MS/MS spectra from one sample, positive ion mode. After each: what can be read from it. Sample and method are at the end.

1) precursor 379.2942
67.055 ... 12 = C5H7+
69.070 ... 8 = C5H9+
70.065 ... 9 = C4H8N+
72.081 ... 54 = C4H10N+
81.070 ... 15 = C6H9+
95.085 ... 18 = C7H11+
97.066 ... 8 = C6H9O+
109.101 ... 12 = C8H13+
113.060 ... 10 = C6H9O2+
121.102 ... 8 = C9H13+
344.258 ... 15 = C22H34NO2+ (H2O + NH3 lost)
361.285 ... 20 = C22H37N2O2+ (H2O lost)
362.278 ... 13
379.295 ... 100 = C22H39N2O3+ precursor
Interpretation: Ion formula probably C22H39N2O3+. Confidence 0.79. Elutes at 234 s.

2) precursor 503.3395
95.085 ... 84 = C7H11+
107.086 ... 73 = C8H11+
119.086 ... 66 = C9H11+
121.101 ... 62 = C9H13+
133.101 ... 55 = C10H13+
145.101 ... 84 = C11H13+
147.117 ... 64 = C11H15+
157.101 ... 53 = C12H13+
159.117 ... 80 = C12H15+
171.117 ... 53 = C13H15+
173.133 ... 100 = C13H17+
175.148 ... 89 = C13H19+
187.148 ... 69 = C14H19+
221.154 ... 54 = C14H21O2+
Interpretation: Tentative: ilexgeninA (C30H46O6, [M+H]+), CC1CCC2(C(=O)O)CCC3(C)C(=CCC4C5(C)CCC(O)C(C)(C(=O)O)C5CCC43C)C2C1(C)O, or a close isomer. Elutes at 246 s.

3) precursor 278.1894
67.054 ... 20 = C5H7+
81.070 ... 35 = C6H9+
83.086 ... 13 = C6H11+
84.081 ... 11 = C5H10N+
91.054 ... 40 = C7H7+
95.085 ... 29 = C7H11+
105.070 ... 36 = C8H9+
109.101 ... 14 = C8H13+
117.070 ... 31 = C9H9+
149.024 ... 17
191.088 ... 16
205.102 ... 10 = C16H13+ (C4H11N lost)
233.132 ... 44 = C18H17+ (C2H7N lost)
278.190 ... 100 = C20H24N+ precursor
Interpretation: The ion is C20H24N+. Class: Dibenzocycloheptenes. Confidence 1.00. Elutes at 240 s.

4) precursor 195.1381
67.055 ... 61 = C5H7+
69.070 ... 22 = C5H9+
79.054 ... 27 = C6H7+
81.070 ... 100 = C6H9+
91.054 ... 31 = C7H7+
93.070 ... 58 = C7H9+
95.085 ... 31 = C7H11+
107.086 ... 31 = C8H11+ (C4H8O2 lost)
133.101 ... 37 = C10H13+ (C2H6O2 lost)
135.044 ... 19
135.117 ... 42 = C10H15+ (C2H4O2 lost)
149.132 ... 29 = C11H17+ (CH2O2 lost)
159.117 ... 20 = C12H15+ (2 H2O lost)
195.141 ... 22
Interpretation: The ion is C12H19O2+. Confidence 0.92. Elutes at 233 s.

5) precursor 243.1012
105.070 ... 12 = C8H9+
107.049 ... 60 = C7H7O+ hydroxybenzyl
108.052 ... 5
123.044 ... 96 = C7H7O2+
124.048 ... 8
133.065 ... 100 = C9H9O+
134.068 ... 11
149.060 ... 5 = C9H9O2+ (piece *C1COc2cc(O)ccc2C1)
202.032 ... 5
216.048 ... 29
243.101 ... 8 = C15H15O3+ precursor
Interpretation: Equol, C15H14O3, [M+H]+, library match (level 2). SMILES Oc1ccc(C2COc3cc(O)ccc3C2)cc1. Elutes at 223 s.

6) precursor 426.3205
81.070 ... 22 = C6H9+
95.085 ... 20 = C7H11+
107.086 ... 20 = C8H11+
109.102 ... 16 = C8H13+
119.085 ... 16 = C9H11+
121.101 ... 17 = C9H13+
133.101 ... 16 = C10H13+
145.102 ... 13 = C11H13+
159.117 ... 22 = C12H15+
161.134 ... 14
355.263 ... 100 = C24H35O2+ (H9NO3 lost)
356.267 ... 34
373.273 ... 40 = C24H37O3+ (2 H2O + NH3 lost)
374.277 ... 14
Interpretation: [M+NH4]+ of C24H40O5: cholic acid, CC(CCC(=O)O)C1CCC2C3C(O)CC4CC(O)CCC4(C)C3CC(O)C12C, or an isomer much like it. Confidence 0.95. Elutes at 250 s.
Structure candidates for C24H40O5 [M+NH4]+, most likely first: cholic acid, CC(CCC(=O)O)C1CCC2C3C(O)CC4CC(O)CCC4(C)C3CC(O)C12C (43%); Muricholic acid, CC(CCC(=O)O)C1CCC2C3C(O)C(O)C4CC(O)CCC4(C)C3CCC12C (10%); CC(CCC(=O)O)C1C(O)CC2C3C(O)CC4CCCCC4(C)C3CC(O)C21C (7%); CC(CCC(=O)O)C1CC(O)C2C3CCC4CC(O)CCC4(C)C3C(O)CC12C (5%); 1,3,12-Trihydroxycholan-24-oic acid, CC(CCC(=O)O)C1CCC2C3CCC4CC(O)CC(O)C4(C)C3CC(O)C12C (4%); not listed (31%)

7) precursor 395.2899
67.055 ... 9 = C5H7+
70.065 ... 100 = C4H8N+
81.070 ... 12 = C6H9+
87.092 ... 48 = C4H11N2+
88.076 ... 14 = C4H10NO+
109.101 ... 7 = C8H13+
147.081 ... 8 = C10H11O+
245.189 ... 12 = C17H25O+
272.128 ... 7
330.242 ... 21 = C21H32NO2+ (CH7NO2 lost)
359.269 ... 37 = C22H35N2O2+ (2 H2O lost)
360.275 ... 10
377.280 ... 51 = C22H37N2O3+ (H2O lost)
378.283 ... 15
Interpretation: C22H39N2O4+; most likely C22H38N2O4 as [M+H]+. No structure assigned. Confidence 0.84. Elutes at 233 s.

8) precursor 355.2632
81.070 ... 13 = C6H9+
93.070 ... 9 = C7H9+
95.085 ... 14 = C7H11+
105.070 ... 12 = C8H9+
107.086 ... 13 = C8H11+
119.086 ... 11 = C9H11+
121.101 ... 8 = C9H13+
133.101 ... 11 = C10H13+
145.101 ... 12 = C11H13+
147.117 ... 9 = C11H15+
159.117 ... 14 = C12H15+
213.164 ... 18 = C16H21+
227.179 ... 8 = C17H23+
355.263 ... 100 = C24H35O2+ precursor
Interpretation: The ion is C24H35O2+. May be an in-source fragment. Confidence 1.00. Elutes at 234 s.

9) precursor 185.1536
55.055 ... 30 = C4H7+
57.070 ... 23 = C4H9+
69.070 ... 86 = C5H9+
81.070 ... 33 = C6H9+
83.086 ... 91 = C6H11+
93.070 ... 49 = C7H9+ (C4H12O2 lost)
95.085 ... 27 = C7H11+ (C4H10O2 lost)
97.065 ... 29 = C6H9O+ (C5H12O lost)
107.085 ... 43 = C8H11+ (C3H10O2 lost)
109.101 ... 22 = C8H13+ (C3H8O2 lost)
111.080 ... 28 = C7H11O+ (C4H10O lost)
121.101 ... 30 = C9H13+ (C2H8O2 lost)
149.132 ... 100 = C11H17+ (2 H2O lost)
167.143 ... 36 = C11H19O+ (H2O lost)
Interpretation: The ion is C11H21O2+. Confidence 1.00. Elutes at 235 s.

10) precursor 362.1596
67.055 ... 7 = C5H7+
81.070 ... 8 = C6H9+
95.086 ... 6 = C7H11+
211.076 ... 29 = C14H11O2+
253.086 ... 100 = C16H13O3+
254.089 ... 18
271.100 ... 9
285.111 ... 92 = C17H17O4+ (C2H7NO2 lost)
286.115 ... 24
295.096 ... 14 = C18H15O4+ (CH9NO2 lost)
313.106 ... 7 = C18H17O5+ (CH7NO lost)
327.122 ... 56 = C19H19O5+ (H2O + NH3 lost)
328.125 ... 16
345.249 ... 9
Interpretation: C19H24NO6+; most likely C19H20O6 as [M+NH4]+. No structure assigned. Confidence 0.96. Elutes at 243 s.

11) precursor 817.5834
81.070 ... 7 = C6H9+
135.117 ... 6 = C10H15+
145.101 ... 6 = C11H13+
147.117 ... 8 = C11H15+
159.117 ... 20 = C12H15+
161.132 ... 11 = C12H17+
173.132 ... 8 = C13H17+
213.164 ... 6 = C16H21+
319.241 ... 6 = C24H31+
337.252 ... 15 = C24H33O+
355.263 ... 100 = C24H35O2+
356.266 ... 27
373.273 ... 44 = C24H37O3+
374.277 ... 13
Interpretation: The ion is C48H81O10+. Confidence 1.00. Elutes at 238 s.
Structure candidates for C24H40O5 [2M+H]+, most likely first: Muricholic acid, CC(CCC(=O)O)C1CCC2C3C(O)C(O)C4CC(O)CCC4(C)C3CCC12C (30%); not listed (70%)

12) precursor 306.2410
69.070 ... 4 = C5H9+
80.050 ... 23 = C5H6N+
81.070 ... 4 = C6H9+
83.086 ... 3 = C6H11+
93.071 ... 2 = C7H9+
95.086 ... 5 = C7H11+
107.087 ... 2 = C8H11+
109.101 ... 4 = C8H13+
111.082 ... 3 = C7H11O+
121.103 ... 2 = C9H13+
123.118 ... 3 = C9H15+
135.118 ... 2 = C10H15+
180.104 ... 2
306.242 ... 100 = C19H32NO2+ precursor
Interpretation: The ion is C19H32NO2+. Confidence 0.98. Elutes at 230 s.

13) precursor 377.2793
67.055 ... 17 = C5H7+
72.081 ... 76 = C4H10N+
79.054 ... 19 = C6H7+
81.070 ... 21 = C6H9+
93.070 ... 23 = C7H9+
95.086 ... 18 = C7H11+
107.086 ... 20 = C8H11+
121.101 ... 27 = C9H13+
243.174 ... 16 = C17H23O+
342.243 ... 40 = C22H32NO2+ (H2O + NH3 lost)
359.269 ... 100 = C22H35N2O2+ (H2O lost)
360.273 ... 30
361.241 ... 18
377.280 ... 47 = C22H37N2O3+ precursor
Interpretation: C22H37N2O3+; most likely C22H36N2O3 as [M+H]+. No structure assigned. Confidence 0.93. Elutes at 224 s.

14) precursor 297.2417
67.055 ... 39 = C5H7+
69.070 ... 23 = C5H9+
81.070 ... 68 = C6H9+
95.086 ... 79 = C7H11+
107.049 ... 18 = C7H7O+
107.086 ... 19 = C8H11+
109.101 ... 47 = C8H13+
121.101 ... 26 = C9H13+
123.117 ... 25 = C9H15+
133.065 ... 31 = C9H9O+
135.117 ... 23 = C10H15+
261.221 ... 31 = C18H29O+ (2 H2O lost)
279.231 ... 100 = C18H31O2+ (H2O lost)
280.235 ... 28
Interpretation: The ion is C18H33O3+. Confidence 1.00. Elutes at 229 s.

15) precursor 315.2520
67.055 ... 49 = C5H7+
81.070 ... 88 = C6H9+
85.101 ... 29 = C6H13+
95.086 ... 88 = C7H11+
109.101 ... 48 = C8H13+
113.096 ... 35 = C7H13O+
121.101 ... 30 = C9H13+
123.117 ... 31 = C9H15+
133.101 ... 31 = C10H13+
149.133 ... 31 = C11H17+
251.179 ... 56
269.189 ... 92
279.231 ... 100 = C18H31O2+ (2 H2O lost)
297.183 ... 26
Interpretation: The ion is C18H35O4+. Confidence 1.00. Elutes at 242 s.

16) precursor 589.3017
122.027 ... 12
299.138 ... 85
333.183 ... 23
346.191 ... 44 = C22H24N3O+
347.194 ... 11
348.207 ... 46 = C22H26N3O+
349.210 ... 11
392.197 ... 17 = C23H26N3O3+
406.213 ... 32 = C24H28N3O3+
421.236 ... 17
464.219 ... 100
465.224 ... 78 = C28H33O6+
466.233 ... 94
589.301 ... 34 = C33H41N4O6+ precursor
Interpretation: C33H41N4O6+; most likely C33H40N4O6 as [M+H]+. No structure assigned. Class: Tetrapyrroles and derivatives. Confidence 0.97. Elutes at 225 s.

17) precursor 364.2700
81.070 ... 13 = C6H9+
95.086 ... 13 = C7H11+
107.086 ... 9 = C8H11+
109.101 ... 10 = C8H13+
121.103 ... 14 = C9H13+
133.102 ... 9 = C10H13+
145.102 ... 9 = C11H13+
167.109 ... 9
257.190 ... 10
275.200 ... 53 = C18H27O2+ (H11NO4 lost)
276.204 ... 15
293.210 ... 100 = C18H29O3+ (H9NO3 lost)
294.214 ... 22
311.221 ... 26 = C18H31O4+ (2 H2O + NH3 lost)
Interpretation: C18H38NO6+; most likely C18H34O6 as [M+NH4]+. No structure assigned. Class: Fatty Acyls. Confidence 0.96. Elutes at 226 s.
Structure candidates for C18H34O6 [M+NH4]+, most likely first: Phloionic acid, O=C(O)CCCCCCCC(O)C(O)CCCCCCCC(=O)O (46%); not listed (54%)

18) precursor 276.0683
200.029 ... 72
201.035 ... 16
202.009 ... 16
202.032 ... 26 = C11H8NOS+ (C3H6O2 lost)
216.024 ... 19
216.048 ... 30 = C12H10NOS+ (C2H4O2 lost)
217.032 ... 100 = C12H9O2S+ (C2H5NO lost)
218.037 ... 26
231.047 ... 77 = C13H11O2S+ (CH3NO lost)
232.050 ... 12
244.042 ... 70 = C13H10NO2S+ (CH4O lost)
245.047 ... 19
259.042 ... 28 = C14H11O3S+ (NH3 lost)
276.068 ... 41 = C14H14NO3S+ precursor
Interpretation: The ion is C14H14NO3S+. Confidence 0.90. Elutes at 224 s.

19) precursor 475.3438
81.070 ... 53 = C6H9+
95.085 ... 100 = C7H11+
107.086 ... 78 = C8H11+
109.101 ... 73 = C8H13+
119.086 ... 98 = C9H11+
121.101 ... 54 = C9H13+
133.101 ... 75 = C10H13+
145.101 ... 58 = C11H13+
159.117 ... 73 = C12H15+
161.132 ... 81 = C12H17+
201.164 ... 65 = C15H21+
205.159 ... 53 = C14H21O+
219.174 ... 72 = C15H23O+
439.321 ... 60 = C29H43O3+ (2 H2O lost)
Interpretation: The ion is C29H47O5+. Confidence 0.99. Elutes at 250 s.

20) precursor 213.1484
55.055 ... 24 = C4H7+
67.054 ... 15 = C5H7+
69.070 ... 63 = C5H9+
81.070 ... 30 = C6H9+
83.086 ... 68 = C6H11+
93.070 ... 45 = C7H9+
95.085 ... 28 = C7H11+
97.065 ... 25 = C6H9O+
107.085 ... 38 = C8H11+
109.101 ... 21 = C8H13+
111.081 ... 23 = C7H11O+
121.101 ... 31 = C9H13+ (C3H8O3 lost)
149.132 ... 100 = C11H17+ (CH2O2 + H2O lost)
167.143 ... 33 = C11H19O+ (CH2O2 lost)
Interpretation: The ion is C12H21O3+. Confidence 1.00. Elutes at 236 s.

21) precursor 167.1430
55.055 ... 26 = C4H7+
69.070 ... 64 = C5H9+ (C6H10O lost)
81.070 ... 38 = C6H9+ (C5H10O lost)
83.086 ... 59 = C6H11+ (C5H8O lost)
84.960 ... 54
93.070 ... 49 = C7H9+ (C4H10O lost)
95.085 ... 30 = C7H11+ (C4H8O lost)
97.065 ... 19 = C6H9O+ (C5H10 lost)
107.086 ... 43 = C8H11+ (C3H8O lost)
109.101 ... 26 = C8H13+ (C3H6O lost)
111.081 ... 22 = C7H11O+ (C4H8 lost)
121.101 ... 33 = C9H13+ (C2H6O lost)
149.133 ... 100 = C11H17+ (H2O lost)
167.143 ... 68 = C11H19O+ precursor
Interpretation: The ion is C11H19O+. Confidence 1.00. Elutes at 236 s.

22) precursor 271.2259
55.055 ... 40 = C4H7+
67.055 ... 36 = C5H7+
69.070 ... 100 = C5H9+
81.070 ... 68 = C6H9+
83.086 ... 81 = C6H11+
95.085 ... 87 = C7H11+
97.101 ... 88 = C7H13+
109.101 ... 43 = C8H13+
111.117 ... 34 = C8H15+
121.101 ... 56 = C9H13+
133.101 ... 37
135.117 ... 53 = C10H15+
217.195 ... 49
235.205 ... 34 = C16H27O+ (2 H2O lost)
Interpretation: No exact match. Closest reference: FA 16:1 ([M+H]+ 255.2319), shifted by +15.9949 (+O). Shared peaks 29, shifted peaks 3. Formula C16H30O3, [M+H]+. Suggests an extra oxygen (hydroxylated or oxidized form). The link is tentative. Elutes at 240 s.

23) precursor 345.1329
81.071 ... 7 = C6H9+
95.086 ... 5 = C7H11+
161.133 ... 5 = C12H17+
211.075 ... 42 = C14H11O2+
212.079 ... 7
253.086 ... 100 = C16H13O3+ (C3H8O3 lost)
254.089 ... 23
255.211 ... 8
271.096 ... 13 = C16H15O4+ (C3H6O2 lost)
285.111 ... 45 = C17H17O4+ (C2H4O2 lost)
286.115 ... 10
295.096 ... 7 = C18H15O4+ (CH6O2 lost)
327.122 ... 8 = C19H19O5+ (H2O lost)
329.247 ... 8
Interpretation: C19H21O6+; most likely C19H20O6 as [M+H]+. No structure assigned. Confidence 0.94. Elutes at 244 s.

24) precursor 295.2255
67.055 ... 65 = C5H7+
71.086 ... 74 = C5H11+
81.070 ... 76 = C6H9+
83.086 ... 42 = C6H11+
93.070 ... 53 = C7H9+
95.085 ... 59 = C7H11+
97.101 ... 52 = C7H13+
99.080 ... 59 = C6H11O+
107.086 ... 49 = C8H11+
109.101 ... 47 = C8H13+
125.096 ... 45 = C8H13O+
151.112 ... 48 = C10H15O+
277.215 ... 100 = C18H29O2+ (H2O lost)
295.226 ... 43 = C18H31O3+ precursor
Interpretation: The ion is C18H31O3+. Confidence 1.00. Elutes at 233 s.

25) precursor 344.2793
67.055 ... 12 = C5H7+
69.070 ... 15 = C5H9+
81.070 ... 22 = C6H9+
82.065 ... 57 = C5H8N+
83.086 ... 16 = C6H11+
93.070 ... 22 = C7H9+
94.065 ... 17 = C6H8N+
95.086 ... 16 = C7H11+
97.101 ... 24 = C7H13+
107.086 ... 15 = C8H11+
112.076 ... 13 = C6H10NO+
290.248 ... 11 = C19H32NO+ (3 H2O lost)
308.258 ... 100 = C19H34NO2+ (2 H2O lost)
309.260 ... 25
Interpretation: The ion is C19H38NO4+. Confidence 0.99. Elutes at 222 s.

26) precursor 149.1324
67.054 ... 10 = C5H7+ (C6H10 lost)
67.935 ... 9
69.070 ... 13 = C5H9+ (C6H8 lost)
79.054 ... 18 = C6H7+ (C5H10 lost)
81.070 ... 38 = C6H9+ (C5H8 lost)
91.054 ... 9 = C7H7+ (C4H10 lost)
93.070 ... 80 = C7H9+ (C4H8 lost)
94.073 ... 9
95.086 ... 8 = C7H11+ (C4H6 lost)
107.086 ... 65 = C8H11+ (C3H6 lost)
121.065 ... 23
121.101 ... 36 = C9H13+ (C2H4 lost)
122.020 ... 9
149.133 ... 100 = C11H17+ precursor
Interpretation: The ion is C11H17+. May be an in-source fragment. Confidence 1.00. Elutes at 235 s.

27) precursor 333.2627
67.055 ... 42 = C5H7+
69.070 ... 19 = C5H9+
81.070 ... 68 = C6H9+
85.101 ... 24 = C6H13+
95.085 ... 67 = C7H11+
109.101 ... 33 = C8H13+
113.096 ... 30 = C7H13O+
121.101 ... 19 = C9H13+
123.117 ... 31 = C9H15+
133.101 ... 18 = C10H13+
137.133 ... 19 = C10H17+
149.133 ... 25 = C11H17+
279.231 ... 100 = C18H31O2+ (3 H2O lost)
280.234 ... 27
Interpretation: C18H37O5+; most likely C18H36O5 as [M+H]+. No structure assigned. Confidence 0.98. Elutes at 242 s.
Structure candidates for C18H36O5 [M+H]+, most likely first: CCCCCC(O)C(O)CC(O)CCCCCCCCC(=O)O (in silico) (5%); 9,10,13-trihydroxystearic acid, CCCCCC(O)CCC(O)C(O)CCCCCCCC(=O)O (4%); 9,12,13-trihydroxyoctadecanoic acid, CCCCCC(O)C(O)CCC(O)CCCCCCCC(=O)O (in silico) (3%); not listed (88%)

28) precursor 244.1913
81.070 ... 20 = C6H9+
83.086 ... 13 = C6H11+
86.096 ... 22 = C5H12N+
95.086 ... 16 = C7H11+
107.085 ... 20 = C8H11+
163.148 ... 18 = C12H19+ (CH7NO3 lost)
170.077 ... 13
180.175 ... 26 = C12H22N+ (CH2O2 + H2O lost)
215.119 ... 15
224.125 ... 38
226.180 ... 100 = C13H24NO2+ (H2O lost)
226.220 ... 15
227.183 ... 15
233.129 ... 27
Interpretation: C13H26NO3+; most likely C13H25NO3 as [M+H]+. No structure assigned. Confidence 0.94. Elutes at 230 s.
Structure candidates for C13H25NO3 [M+H]+, most likely first: 12-formamidododecanoic acid, O=CNCCCCCCCCCCCC(=O)O (11%); not listed (89%)

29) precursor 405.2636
119.086 ... 18 = C9H11+
209.132 ... 48 = C16H17+
213.164 ... 30 = C16H21+
227.143 ... 31 = C16H19O+
229.158 ... 36 = C16H21O+
323.236 ... 82 = C23H31O+ (CH6O4 lost)
324.239 ... 24
333.220 ... 28 = C24H29O+ (H8O4 lost)
341.247 ... 22 = C23H33O2+ (CH2O2 + H2O lost)
351.232 ... 87 = C24H31O2+ (3 H2O lost)
352.235 ... 25
369.242 ... 100 = C24H33O3+ (2 H2O lost)
370.245 ... 32
387.253 ... 23 = C24H35O4+ (H2O lost)
Interpretation: C24H37O5+; most likely C24H36O5 as [M+H]+. No structure assigned. Class: Steroids and steroid derivatives. Confidence 0.93. Elutes at 234 s.
Structure candidates for C24H36O5 [M+H]+, most likely first: 7beta-hydroxy-3,12-dioxo-5beta-cholan-24-oate, CC(CCC(=O)O)C1CCC2C3C(O)CC4CC(=O)CCC4(C)C3CC(=O)C12C (10%); not listed (90%)

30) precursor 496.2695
95.086 ... 14 = C7H11+
107.086 ... 13 = C8H11+
119.086 ... 13 = C9H11+
126.022 ... 100 = C2H8NO3S+
133.102 ... 15 = C10H13+
208.067 ... 20
211.149 ... 15 = C16H19+
229.162 ... 17 = C13H25OS+
243.175 ... 15 = C17H23O+
335.237 ... 29 = C24H31O+
337.252 ... 19 = C24H33O+
353.247 ... 39 = C24H33O2+
462.268 ... 18
478.262 ... 30 = C26H40NO5S+ (H2O lost)
Interpretation: C26H42NO6S+; most likely C26H41NO6S as [M+H]+. No structure assigned. Class: Steroids and steroid derivatives. Confidence 0.79. Elutes at 224 s.
Structure candidates for C26H41NO6S [M+H]+, most likely first: CC(CCC(=O)NCCS(=O)(=O)O)C1CCC2C3CCC4CC(=O)CCC4(C)C3=CC(O)C12C (in silico) (12%); CC(CCC(=O)NCCS(=O)(=O)O)C1CCC2C3CC(O)C4=CC(=O)CCC4(C)C3CCC12C (in silico) (4%); not listed (84%)

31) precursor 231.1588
69.070 ... 22 = C5H9+
81.070 ... 21 = C6H9+
83.086 ... 31 = C6H11+
95.087 ... 23 = C7H11+
97.065 ... 17 = C6H9O+
97.101 ... 17 = C7H13+
107.086 ... 17 = C8H11+
121.103 ... 20 = C9H13+
149.133 ... 100 = C11H17+ (CH6O4 lost)
150.138 ... 17
167.143 ... 86 = C11H19O+ (CH2O2 + H2O lost)
177.164 ... 17
185.154 ... 26 = C11H21O2+ (CH2O2 lost)
204.102 ... 85
Interpretation: C12H23O4+; most likely C12H22O4 as [M+H]+. No structure assigned. Confidence 0.97. Elutes at 236 s.
Structure candidates for C12H22O4 [M+H]+, most likely first: Dodecanedioic acid, O=C(O)CCCCCCCCCCC(=O)O (39%); not listed (61%)

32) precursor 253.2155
55.055 ... 39 = C4H7+
69.070 ... 100 = C5H9+
81.070 ... 73 = C6H9+
83.086 ... 89 = C6H11+
95.085 ... 80 = C7H11+
97.101 ... 81 = C7H13+
109.101 ... 41 = C8H13+
111.117 ... 35 = C8H15+
121.101 ... 52 = C9H13+
133.101 ... 39 = C10H13+
135.117 ... 60 = C10H15+
203.107 ... 41
217.195 ... 64 = C16H25+ (2 H2O lost)
235.205 ... 37 = C16H27O+ (H2O lost)
Interpretation: The ion is C16H29O2+. Confidence 1.00. Elutes at 240 s.

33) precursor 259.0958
107.049 ... 26 = C7H7O+
119.049 ... 5 = C8H7O+
121.065 ... 57 = C8H9O+ (piece *C(C)c1ccc(O)cc1)
122.068 ... 5
137.060 ... 13 = C8H9O2+
149.060 ... 100 = C9H9O2+ (piece *C(=O)C(C)c1ccc(O)cc1)
150.063 ... 12
165.055 ... 21 = C9H9O3+ (piece *C(C)C(=O)c1ccc(O)cc1O)
213.091 ... 7 = C14H13O2+ (CH2O2 lost)
259.096 ... 8 = C15H15O4+ precursor
Interpretation: C15H14O4, seen as [M+H]+; assigned to O-Desmethylangolensin, CC(C(=O)c1ccc(O)cc1O)c1ccc(O)cc1. Class: Stilbenes. Confidence 0.96. Elutes at 235 s.
Structure candidates for C15H14O4 [M+H]+, most likely first: O-Desmethylangolensin, CC(C(=O)c1ccc(O)cc1O)c1ccc(O)cc1 (96%); not listed (4%)

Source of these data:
Organism: Mus musculus
Instrument: Q-Exactive
Preparation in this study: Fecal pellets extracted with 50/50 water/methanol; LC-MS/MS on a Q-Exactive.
Extract: 50/50 water/methanol
Latitude and longitude as deposited: 32.84 N, 117.26 W
Medium: high-fat diet
Treatment: room air control
Cage: 11
Time: collection 1
Material: feces
Dose: 4 weeks
Setting: On counter
Genotype: LDLR knockout
Data set: Mouse Fecal Metabolites
MassIVE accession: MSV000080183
